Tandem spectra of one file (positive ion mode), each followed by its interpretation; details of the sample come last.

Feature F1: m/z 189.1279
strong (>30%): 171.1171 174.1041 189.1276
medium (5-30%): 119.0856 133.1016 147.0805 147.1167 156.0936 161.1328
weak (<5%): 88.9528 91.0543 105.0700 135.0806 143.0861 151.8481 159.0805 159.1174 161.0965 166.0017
Ion formula C13H17O+; adduct and structure open. tR 2.3 min.
Fragment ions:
- 189.1276 = C13H17O+ precursor
- 174.1041 = C12H14O+•
- 171.1171 = C13H15+ (H2O lost)
- 161.1328 = C12H17+ (CO lost)
- 161.0965 = C11H13O+ (C2H4 lost)
- 159.1174 = C12H15+ (CH2O lost)
- 159.0805 = C11H11O+ (C2H6 lost)
- 156.0936 = C12H12+•
- 147.1167 = C11H15+ (C2H2O lost)
- 147.0805 = C10H11O+ (C3H6 lost)
- 143.0861 = C11H11+ (C2H6O lost)
- 135.0806 = C9H11O+ (C4H6 lost)
- 133.1016 = C10H13+ (C3H4O lost)
- 119.0856 = C9H11+ (C4H6O lost)
- 105.0700 = C8H9+ (C5H8O lost)
- 91.0543 = C7H7+ (C6H10O lost)

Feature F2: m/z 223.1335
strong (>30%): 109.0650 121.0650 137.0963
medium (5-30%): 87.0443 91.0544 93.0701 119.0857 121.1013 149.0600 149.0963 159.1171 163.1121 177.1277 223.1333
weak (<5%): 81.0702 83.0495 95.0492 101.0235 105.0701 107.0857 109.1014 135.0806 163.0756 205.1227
Ion formula C13H19O3+; adduct and structure open. tR 2.3 min.
Fragment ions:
- 223.1333 = C13H19O3+ precursor
- 177.1277 = C12H17O+ (CH2O2 lost)
- 163.1121 = C11H15O+ (C2H4O2 lost)
- 159.1171 = C12H15+ (CH2O2 + H2O lost)
- 149.0963 = C10H13O+ (C3H6O2 lost)
- 149.0600 = C9H9O2+ (C4H10O lost)
- 137.0963 = C9H13O+ (C4H6O2 lost)
- 121.1013 = C9H13+
- 121.0650 = C8H9O+
- 119.0857 = C9H11+
- 109.1014 = C8H13+
- 109.0650 = C7H9O+
- 107.0857 = C8H11+
- 93.0701 = C7H9+
- 91.0544 = C7H7+
- 87.0443 = C4H7O2+
- 83.0495 = C5H7O+
- 81.0702 = C6H9+

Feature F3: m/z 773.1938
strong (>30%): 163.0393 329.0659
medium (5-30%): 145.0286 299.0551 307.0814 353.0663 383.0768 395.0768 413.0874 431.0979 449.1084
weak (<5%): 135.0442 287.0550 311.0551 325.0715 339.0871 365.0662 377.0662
C36H37O19+; most likely C36H36O19 as [M+H]+. No structure assigned. tR 2.3 min.
Fragment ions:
- 449.1084 = C21H21O11+
- 431.0979 = C21H19O10+
- 413.0874 = C21H17O9+
- 395.0768 = C21H15O8+
- 383.0768 = C20H15O8+
- 353.0663 = C19H13O7+
- 329.0659 = C17H13O7+
- 307.0814 = C15H15O7+
- 299.0551 = C16H11O6+
- 287.0550 = C15H11O6+
- 163.0393 = C9H7O3+
- 145.0286 = C9H5O2+
- 135.0442 = C8H7O2+
Ranked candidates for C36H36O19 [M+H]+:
- O=C(C=Cc1ccc(O)c(O)c1)OCC1OC(OC2C(c3c(O)cc4oc(-c5ccc(O)c(O)c5)cc(=O)c4c3O)OC(CO)C(O)C2O)C(O)C(O)C1O (in silico) 0.14
- O=C(C=Cc1ccc(O)c(O)c1)OCC1OC(Oc2cc3oc(-c4ccc(O)c(O)c4)cc(=O)c3c(O)c2C2OC(CO)C(O)C(O)C2O)C(O)C(O)C1O (in silico) 0.06
- not listed 0.80

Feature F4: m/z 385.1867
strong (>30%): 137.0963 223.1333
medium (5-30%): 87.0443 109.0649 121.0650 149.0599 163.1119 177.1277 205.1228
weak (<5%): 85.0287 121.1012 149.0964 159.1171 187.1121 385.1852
C19H29O8+; most likely C19H28O8 as [M+H]+. No structure assigned. tR 2.3 min.
Fragment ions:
- 385.1852 = C19H29O8+ precursor
- 223.1333 = C13H19O3+
- 205.1228 = C13H17O2+
- 177.1277 = C12H17O+
- 163.1119 = C11H15O+
- 149.0964 = C10H13O+
- 149.0599 = C9H9O2+
- 137.0963 = C9H13O+
- 121.0650 = C8H9O+
- 109.0649 = C7H9O+
- 87.0443 = C4H7O2+
Ranked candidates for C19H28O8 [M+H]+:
- CC1=CC(=O)CC(C)(C)C1C=CC(=O)COC1OC(CO)C(O)C(O)C1O (in silico) 0.10
- Excoecarioside B, CC1C=CC2(O1)C(COC1OC(CO)C(O)C(O)C1O)=CC(=O)CC2(C)C 0.07
- not listed 0.83

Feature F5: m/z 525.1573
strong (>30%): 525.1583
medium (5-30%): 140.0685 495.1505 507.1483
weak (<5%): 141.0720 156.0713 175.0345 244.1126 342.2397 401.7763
Unassigned. tR 2.3 min.

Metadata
Sample origin: Cucumis melo
Acquired on: Q Exactive
Treatment: Pseudomonas 1606 and 3610 together
Material: leaf 3
Dataset: bacterized plants
